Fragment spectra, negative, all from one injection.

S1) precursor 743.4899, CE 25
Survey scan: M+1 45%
112.9851; 14% | 114.0541; 14% | 152.9955; 12% "C3H6O5P-" | 253.2181; 79% "C16H29O2-" | 279.2339; 100% "C18H31O2-" | 281.2488; 15% "C18H33O2-" | 661.4540; 14% | 683.5199; 32% | 689.7909; 12% | 743.4934; 63% "C40H72O10P- precursor"
Call: PG 16:1_18:2, C40H73O10P, [M-H]-; phosphatidylglycerol (or its isomer BMP) by its class-specific fragments. Double-bond positions are not determined. Retention time: 7.2 min.

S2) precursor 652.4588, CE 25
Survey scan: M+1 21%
75.8825; 5% | 224.0700; 10% "C7H15NO5P-" | 242.0829; 7% "C14H12NO3-" | 367.3594; 100% "C24H47O2-" | 592.4374; 83% "C31H63NO7P-" | 592.5346; 7%
Call: LPC 24:0, C32H66NO7P, [M+HCOO]-; lysophosphatidylcholine by its class-specific fragments. Retention time: 7.7 min.

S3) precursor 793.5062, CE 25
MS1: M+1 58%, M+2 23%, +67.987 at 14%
152.9956; 9% "C3H6O5P-" | 215.1493; 3% | 229.1965; 2% | 255.2338; 100% "C16H31O2-" | 283.2449; 12% "C21H31-" | 327.2345; 28% "C22H31O2-" | 463.2316; 3% | 537.2616; 2% | 793.5059; 27% "C44H74O10P- precursor"
Call: Level 3: PG 16:0_22:6 | C44H75O10P | [M-H]-. Retention time: 7.5 min.

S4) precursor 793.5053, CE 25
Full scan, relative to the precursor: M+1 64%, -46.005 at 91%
82.1062; 7% | 152.9963; 15% "C3H6O5P-" | 227.2013; 10% | 255.2339; 100% "C16H31O2-" | 260.9366; 10% | 283.2437; 19% "C21H31-" | 327.2340; 41% "C22H31O2-" | 350.8102; 7% | 733.5496; 12% | 793.5048; 63% "C44H74O10P- precursor"
Call: PG 16:0_22:6, C44H75O10P, [M-H]-; phosphatidylglycerol (or its isomer BMP) by its class-specific fragments. Double-bond positions are not determined. Retention time: 7.7 min.

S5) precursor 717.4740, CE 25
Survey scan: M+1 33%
112.9852; 8% | 130.0997; 7% | 227.2032; 8% "C14H27O2-" | 253.2183; 100% "C16H29O2-" | 295.3183; 8% | 301.9447; 12% | 383.9071; 7% | 643.8266; 8% | 717.4731; 37% "C38H70O10P- precursor"
Call: C38H70O10P-; most likely C38H71O10P as [M-H]-. No structure assigned. Retention time: 7.4 min.

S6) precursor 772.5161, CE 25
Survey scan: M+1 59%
96.9594; 56% | 96.9688; 32% | 225.9093; 9% | 227.2012; 42% | 251.2018; 74% "C16H27O2-" | 253.2183; 100% "C16H29O2-" | 277.2184; 48% "C18H29O2-" | 281.2493; 12% "C18H33O2-" | 327.6844; 10% | 712.4963; 62% "C39H71NO8P-"
Call: Level 3: PC 32:3 | C40H74NO8P | [M+HCOO]-. Only the total of carbons and double bonds is known. Retention time: 7.8 min.

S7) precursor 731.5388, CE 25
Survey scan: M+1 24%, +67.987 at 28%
78.9583; 9% | 92.9863; 7% | 167.0901; 9% | 168.0426; 22% "C8H8O4-•" | 253.2186; 15% "C16H29O2-" | 267.2318; 16% | 281.2495; 7% "C18H33O2-" | 299.9195; 7% | 426.1836; 7% | 671.5139; 100% "C37H72N2O6P-"
Call: [M+HCOO]- of SM 33:2;O2, C38H75N2O6P (rule-based lipid annotation). Only the total of carbons and double bonds is known. Retention time: 7.5 min.

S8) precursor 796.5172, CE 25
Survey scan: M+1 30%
104.9513; 14% | 112.9850; 21% | 216.0840; 25% | 227.2014; 72% "C14H27O2-" | 257.2277; 13% "C19H29-" | 301.2181; 100% "C20H29O2-" | 306.2124; 14% | 419.3751; 17% "C24H51O5-" | 419.7866; 12% | 736.4925; 30% "C41H71NO8P-"
Call: Head-group and chain ions give phosphatidylcholine: PC 14:0_20:5, C42H74NO8P, [M+HCOO]-. Double-bond positions are not determined. Retention time: 7.3 min.

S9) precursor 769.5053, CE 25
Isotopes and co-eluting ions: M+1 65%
112.9852; 20% | 215.2661; 19% | 217.9150; 24% | 277.2193; 60% | 279.2343; 68% "C18H31O2-" | 281.2487; 100% "C18H33O2-" | 769.5126; 22% "C42H74O10P- precursor"
Call: C42H74O10P-; most likely C42H75O10P as [M-H]-. No structure assigned. Likely class: Glycerophospholipids. Retention time: 7.2 min.

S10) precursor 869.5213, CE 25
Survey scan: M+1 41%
152.9956; 11% "C3H6O5P-" | 223.0008; 9% | 241.0125; 38% "C6H10O8P-" | 267.2327; 30% | 301.9459; 12% | 303.2340; 36% "C20H31O2-" | 403.2264; 12% "C20H36O6P-" | 421.1688; 6% | 469.5034; 7% | 869.5213; 100% "C46H78O13P- precursor"
Call: [M-H]- of PI 17:1_20:4, C46H79O13P (rule-based lipid annotation). Retention time: 7.8 min.

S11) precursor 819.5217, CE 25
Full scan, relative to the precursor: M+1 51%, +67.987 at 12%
152.9956; 7% "C3H6O5P-" | 281.2498; 100% "C18H33O2-" | 283.2443; 10% "C21H31-" | 327.2345; 26% "C22H31O2-" | 463.2272; 3% | 819.5209; 24% "C46H76O10P- precursor"
Call: PG 18:1_22:6, C46H77O10P, [M-H]-; phosphatidylglycerol (or its isomer BMP) by its class-specific fragments. Chain lengths come from the fragments; sn-positions and double-bond positions are open. Retention time: 7.6 min.

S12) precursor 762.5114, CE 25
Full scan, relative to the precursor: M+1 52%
109.0651; 13% | 168.0432; 21% "C4H11NO4P-" | 227.2021; 100% "C14H27O2-" | 253.2199; 15% | 283.2451; 33% | 327.2332; 54% "C22H31O2-" | 343.2294; 28% "C22H31O3-" | 436.2853; 27% "C21H43NO6P-" | 702.5350; 37% | 762.5132; 47% "C43H73NO8P- precursor"
Call: Lipid: PE 38:6 (C43H74NO8P, [M-H]-). Sum composition; the individual chains are not resolved. Retention time: 7.8 min.

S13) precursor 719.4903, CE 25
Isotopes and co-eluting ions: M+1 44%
78.9583; 9% | 152.9952; 8% | 168.0439; 14% "C8H8O4-•" | 227.2023; 86% "C14H27O2-" | 253.2182; 100% "C16H29O2-" | 255.2339; 96% "C16H31O2-" | 281.2493; 93% "C18H33O2-" | 301.9442; 9% | 659.5161; 95% | 719.4907; 72% "C38H72O10P- precursor"
Call: PG 32:1, C38H73O10P, [M-H]-; phosphatidylglycerol (or its isomer BMP) by its class-specific fragments. Only the total of carbons and double bonds is known. Retention time: 7.6 min.

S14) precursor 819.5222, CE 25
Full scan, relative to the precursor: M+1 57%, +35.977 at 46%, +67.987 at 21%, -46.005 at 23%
112.9850; 2% | 152.9955; 4% "C3H6O5P-" | 229.1956; 4% | 281.2496; 100% "C18H33O2-" | 283.2441; 22% "C21H31-" | 327.2346; 51% "C22H31O2-" | 327.2767; 3% | 819.5228; 26% "C46H76O10P- precursor"
Call: Lipid: PG 18:1_22:6 (C46H77O10P, [M-H]-). Retention time: 7.5 min.

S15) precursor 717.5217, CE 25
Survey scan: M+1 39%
102.9561; 10% | 112.9850; 15% | 168.0426; 20% "C4H11NO4P-" | 170.1040; 11% | 195.8677; 10% | 213.8788; 27% | 227.2024; 13% "C14H27O2-" | 253.2185; 100% "C16H29O2-" | 281.2497; 17% "C18H33O2-" | 657.5004; 86% "C36H70N2O6P-"
Call: Level 3: SM 32:2;O2 | C37H73N2O6P | [M+HCOO]-. Sum composition; the individual chains are not resolved. Retention time: 6.8 min.

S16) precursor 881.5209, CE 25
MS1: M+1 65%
152.9951; 11% | 241.0124; 23% "C6H10O8P-" | 253.2183; 12% "C16H29O2-" | 279.2338; 20% "C18H31O2-" | 281.2501; 20% "C18H33O2-" | 301.9470; 11% | 303.2345; 24% "C20H31O2-" | 415.2260; 11% "C21H36O6P-" | 745.5103; 12% | 881.5215; 100% "C47H78O13P- precursor"
Call: Fragments are those of a phosphatidylinositol. Mass fits PI 18:2_20:4, C47H79O13P, as [M-H]-. Retention time: 7.8 min.

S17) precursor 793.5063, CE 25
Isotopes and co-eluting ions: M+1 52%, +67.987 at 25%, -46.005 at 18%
102.9562; 5% | 229.1953; 5% | 253.2177; 10% "C16H29O2-" | 255.2339; 100% "C16H31O2-" | 283.2447; 19% "C21H31-" | 301.2169; 5% | 327.2344; 44% "C22H31O2-" | 329.2518; 7% | 331.2542; 5% | 793.5048; 31% "C44H74O10P- precursor"
Call: The ion is C44H74O10P-. Likely class: Glycerophospholipids. Retention time: 7.4 min.

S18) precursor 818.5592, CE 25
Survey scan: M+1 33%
175.8119; 21% | 235.7283; 18% | 255.2332; 26% "C16H31O2-" | 269.2137; 40% "C16H29O3-" | 279.2353; 35% | 281.2496; 100% "C18H33O2-" | 295.2290; 32% "C18H31O3-" | 758.5339; 65%
Call: [M+HCOO]- of PC 34:2;O, C42H80NO9P. Retention time: 7.1 min.

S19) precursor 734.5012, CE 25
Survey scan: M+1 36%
105.0503; 16% | 208.0546; 16% | 227.2019; 67% "C14H27O2-" | 239.2015; 100% "C15H27O2-" | 255.2343; 93% "C16H31O2-" | 271.2301; 25% | 491.4686; 18% | 674.4827; 53%
Call: [M+HCOO]- of PC 14:0_15:1, C37H72NO8P (rule-based lipid annotation). Chain lengths come from the fragments; sn-positions and double-bond positions are open. Retention time: 7.6 min.

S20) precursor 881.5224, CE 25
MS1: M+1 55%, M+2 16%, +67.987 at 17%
152.9955; 13% "C3H6O5P-" | 223.0020; 10% "C6H8O7P-" | 241.0125; 41% "C6H10O8P-" | 279.2345; 9% "C18H31O2-" | 281.2498; 36% "C18H33O2-" | 301.2186; 27% "C20H29O2-" | 303.2354; 9% | 417.2423; 14% "C21H38O6P-" | 579.2985; 12% | 881.5229; 100% "C47H78O13P- precursor"
Call: PI 18:1_20:5, C47H79O13P, [M-H]-; phosphatidylinositol by its class-specific fragments. Retention time: 7.4 min.

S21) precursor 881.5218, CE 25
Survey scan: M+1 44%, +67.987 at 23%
213.7992; 28% | 241.0133; 40% "C6H10O8P-" | 279.2341; 42% "C18H31O2-" | 301.9094; 14% | 303.2353; 37% | 415.2258; 18% "C21H36O6P-" | 454.1392; 10% | 577.2790; 21% "C27H46O11P-" | 690.1102; 12% | 881.5192; 100% "C47H78O13P- precursor"
Call: Lipid: PI 18:2_20:4 (C47H79O13P, [M-H]-). Double-bond positions are not determined. Retention time: 7.3 min.

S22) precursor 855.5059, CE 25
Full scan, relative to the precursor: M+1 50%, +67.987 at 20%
78.9580; 8% | 152.9955; 8% "C3H6O5P-" | 213.9307; 23% | 241.0121; 34% "C6H10O8P-" | 253.2176; 32% "C16H29O2-" | 303.2347; 31% "C20H31O2-" | 389.2107; 15% "C19H34O6P-" | 551.2668; 14% | 564.0494; 7% | 855.5079; 100% "C45H76O13P- precursor"
Call: Fragments are those of a phosphatidylinositol. Mass fits PI 16:1_20:4, C45H77O13P, as [M-H]-. Chain lengths come from the fragments; sn-positions and double-bond positions are open. Retention time: 7.2 min.

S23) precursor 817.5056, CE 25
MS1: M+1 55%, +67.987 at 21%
112.9848; 8% | 152.9953; 7% "C3H6O5P-" | 279.2337; 100% "C18H31O2-" | 283.2443; 20% "C21H31-" | 327.2348; 43% "C22H31O2-" | 817.5012; 45% "C46H74O10P- precursor"
Call: PG 18:2_22:6, C46H75O10P, [M-H]-; phosphatidylglycerol (or its isomer BMP) by its class-specific fragments. Retention time: 7.0 min.

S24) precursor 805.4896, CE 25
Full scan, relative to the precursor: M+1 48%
112.9852; 9% | 152.9957; 15% "C3H6O5P-" | 225.1866; 9% "C14H25O2-" | 241.0126; 36% "C6H10O8P-" | 253.2179; 31% "C16H29O2-" | 267.2339; 23% "C17H31O2-" | 281.2495; 30% "C18H33O2-" | 417.2420; 11% "C21H38O6P-" | 459.8414; 8% | 805.4921; 100% "C41H74O13P- precursor"
Call: phosphatidylinositol; PI 16:1_16:1; C41H75O13P; [M-H]-. Chain lengths come from the fragments; sn-positions and double-bond positions are open. Retention time: 6.9 min.

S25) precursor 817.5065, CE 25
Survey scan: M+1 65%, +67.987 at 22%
79.9324; 6% | 92.9725; 5% | 112.9852; 7% | 152.9955; 9% "C3H6O5P-" | 279.2341; 100% "C18H31O2-" | 283.2437; 17% "C21H31-" | 310.2362; 5% | 327.2350; 36% | 817.5126; 27% "C46H74O10P- precursor"
Call: Level 3: PG 18:2_22:6 | C46H75O10P | [M-H]-. Chain lengths come from the fragments; sn-positions and double-bond positions are open. Retention time: 6.8 min.

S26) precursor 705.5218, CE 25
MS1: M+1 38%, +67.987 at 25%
78.9584; 7% "O3P-" | 168.0430; 21% "C4H11NO4P-" | 295.9612; 3% | 478.8876; 3% | 645.5003; 100% "C35H70N2O6P-"
Call: Fragments are those of a sphingomyelin. Mass fits SM 31:1;O2, C36H73N2O6P, as [M+HCOO]-. Sum composition; the individual chains are not resolved. Retention time: 7.2 min.

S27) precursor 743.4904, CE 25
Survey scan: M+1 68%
251.2025; 52% "C16H27O2-" | 253.2192; 29% | 279.2336; 43% "C18H31O2-" | 281.2502; 100% "C18H33O2-" | 301.9017; 32% | 419.4539; 18% | 587.5680; 17% | 636.5082; 18% | 683.5193; 30% | 743.4930; 33% "C40H72O10P- precursor"
Call: Ion formula probably C40H72O10P-. Retention time: 7.4 min.

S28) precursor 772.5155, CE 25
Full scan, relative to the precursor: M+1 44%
77.0857; 9% | 90.9874; 8% | 183.1932; 10% | 190.7979; 10% | 227.2022; 41% "C14H27O2-" | 251.2022; 100% "C16H27O2-" | 253.2183; 92% "C16H29O2-" | 277.2179; 65% "C18H29O2-" | 281.2491; 16% "C18H33O2-" | 712.4950; 68% "C39H71NO8P-"
Call: Level 3: PC 32:3 | C40H74NO8P | [M+HCOO]-. Retention time: 7.6 min.

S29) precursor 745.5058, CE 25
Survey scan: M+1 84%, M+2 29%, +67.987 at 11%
152.9955; 3% | 253.2181; 99% "C16H29O2-" | 281.2496; 100% "C18H33O2-" | 745.5059; 29% "C40H74O10P- precursor"
Call: C40H74O10P-; most likely C40H75O10P as [M-H]-. No structure assigned. Likely class: Glycerophospholipids. Retention time: 7.7 min.

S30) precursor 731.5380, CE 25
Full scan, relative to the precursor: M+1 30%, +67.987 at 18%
78.9582; 7% | 112.9853; 6% | 168.0428; 18% "C4H11NO4P-" | 253.2183; 22% "C16H29O2-" | 267.2335; 23% "C17H31O2-" | 538.2114; 4% | 622.1985; 5% | 671.5155; 100% "C37H72N2O6P-"
Call: [M+HCOO]- of SM 33:2;O2, C38H75N2O6P (rule-based lipid annotation). Sum composition; the individual chains are not resolved. Retention time: 7.3 min.

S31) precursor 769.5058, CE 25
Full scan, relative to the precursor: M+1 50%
110.0567; 11% | 140.8829; 12% | 152.9954; 21% "C3H6O5P-" | 188.8725; 13% | 253.2187; 30% "C16H29O2-" | 277.2182; 93% "C18H29O2-" | 279.2335; 87% "C18H31O2-" | 281.2494; 91% "C18H33O2-" | 305.2473; 30% | 769.5039; 100% "C42H74O10P- precursor"
Call: phosphatidylglycerol (or its isomer BMP); PG 36:4; C42H75O10P; [M-H]-. Sum composition; the individual chains are not resolved. Retention time: 7.5 min.

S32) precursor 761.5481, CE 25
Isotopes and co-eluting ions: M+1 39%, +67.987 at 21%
78.9583; 13% "O3P-" | 114.1111; 2% | 122.9851; 4% | 168.0430; 43% "C4H11NO4P-" | 239.2020; 4% | 254.2204; 3% | 261.7859; 2% | 552.5829; 3% | 696.6742; 3% | 701.5269; 100% "C38H74N2O7P-"
Call: C40H78N2O9P-; most likely C39H77N2O7P as [M+HCOO]-. No structure assigned. Retention time: 7.7 min.

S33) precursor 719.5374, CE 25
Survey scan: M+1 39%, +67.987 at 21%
78.9582; 6% | 168.0429; 21% "C4H11NO4P-" | 227.2021; 10% "C14H27O2-" | 253.2183; 13% "C16H29O2-" | 255.2338; 11% "C16H31O2-" | 281.2496; 12% "C18H33O2-" | 659.5162; 100% "C36H72N2O6P-"
Call: sphingomyelin; SM 32:1;O2; C37H75N2O6P; [M+HCOO]-. Only the total of carbons and double bonds is known. Retention time: 7.7 min.

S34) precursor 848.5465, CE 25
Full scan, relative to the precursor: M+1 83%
174.9553; 61% | 210.9788; 23% | 218.1639; 21% | 277.2179; 26% "C18H29O2-" | 279.2335; 62% "C18H31O2-" | 301.2190; 100% "C20H29O2-" | 303.2342; 28% "C20H31O2-" | 349.8712; 20% | 551.4417; 22% | 788.5243; 53% "C45H75NO8P-"
Call: Fragments are those of a phosphatidylcholine. Mass fits PC 38:7, C46H78NO8P, as [M+HCOO]-. Only the total of carbons and double bonds is known. Retention time: 7.8 min.

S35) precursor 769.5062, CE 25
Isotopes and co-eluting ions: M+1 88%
152.9948; 24% | 162.9032; 20% | 253.2194; 22% | 255.2347; 25% "C16H31O2-" | 277.2185; 65% "C18H29O2-" | 279.2339; 100% "C18H31O2-" | 281.2493; 64% "C18H33O2-" | 305.2491; 24% "C20H33O2-" | 701.5306; 22% | 769.5099; 62% "C42H74O10P- precursor"
Call: phosphatidylglycerol (or its isomer BMP); PG 36:4; C42H75O10P; [M-H]-. Only the total of carbons and double bonds is known. Retention time: 7.6 min.

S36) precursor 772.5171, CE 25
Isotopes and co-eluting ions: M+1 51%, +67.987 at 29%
112.9091; 23% | 177.7893; 25% | 214.9919; 32% | 227.2029; 71% "C14H27O2-" | 251.2030; 81% "C16H27O2-" | 253.2181; 100% "C16H29O2-" | 277.2183; 56% "C18H29O2-" | 301.9042; 28% | 712.5046; 57%
Call: [M+HCOO]- of PC 32:3, C40H74NO8P. Retention time: 7.4 min.

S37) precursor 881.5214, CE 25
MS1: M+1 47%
152.9954; 13% "C3H6O5P-" | 223.0011; 9% "C6H8O7P-" | 241.0121; 41% "C6H10O8P-" | 279.2336; 14% "C18H31O2-" | 281.2509; 29% | 301.2197; 10% | 303.2335; 11% "C20H31O2-" | 417.2433; 10% "C21H38O6P-" | 579.2961; 13% "C27H48O11P-" | 881.5236; 100% "C47H78O13P- precursor"
Call: Fragments are those of a phosphatidylinositol. Mass fits PI 38:6, C47H79O13P, as [M-H]-. Retention time: 7.7 min.

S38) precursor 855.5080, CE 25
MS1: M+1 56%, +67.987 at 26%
112.9852; 11% | 223.0019; 15% "C6H8O7P-" | 241.0132; 33% "C6H10O8P-" | 255.2337; 26% "C16H31O2-" | 275.0287; 10% | 301.2190; 20% "C20H29O2-" | 303.2348; 10% "C20H31O2-" | 391.2263; 12% "C19H36O6P-" | 443.2854; 10% | 855.5032; 100% "C45H76O13P- precursor"
Call: phosphatidylinositol; PI 16:0_20:5; C45H77O13P; [M-H]-. Retention time: 7.3 min.

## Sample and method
Organism or sample type: Homo sapiens
Acquired on: ABI Sciex 6600 TripleTOF
Preparation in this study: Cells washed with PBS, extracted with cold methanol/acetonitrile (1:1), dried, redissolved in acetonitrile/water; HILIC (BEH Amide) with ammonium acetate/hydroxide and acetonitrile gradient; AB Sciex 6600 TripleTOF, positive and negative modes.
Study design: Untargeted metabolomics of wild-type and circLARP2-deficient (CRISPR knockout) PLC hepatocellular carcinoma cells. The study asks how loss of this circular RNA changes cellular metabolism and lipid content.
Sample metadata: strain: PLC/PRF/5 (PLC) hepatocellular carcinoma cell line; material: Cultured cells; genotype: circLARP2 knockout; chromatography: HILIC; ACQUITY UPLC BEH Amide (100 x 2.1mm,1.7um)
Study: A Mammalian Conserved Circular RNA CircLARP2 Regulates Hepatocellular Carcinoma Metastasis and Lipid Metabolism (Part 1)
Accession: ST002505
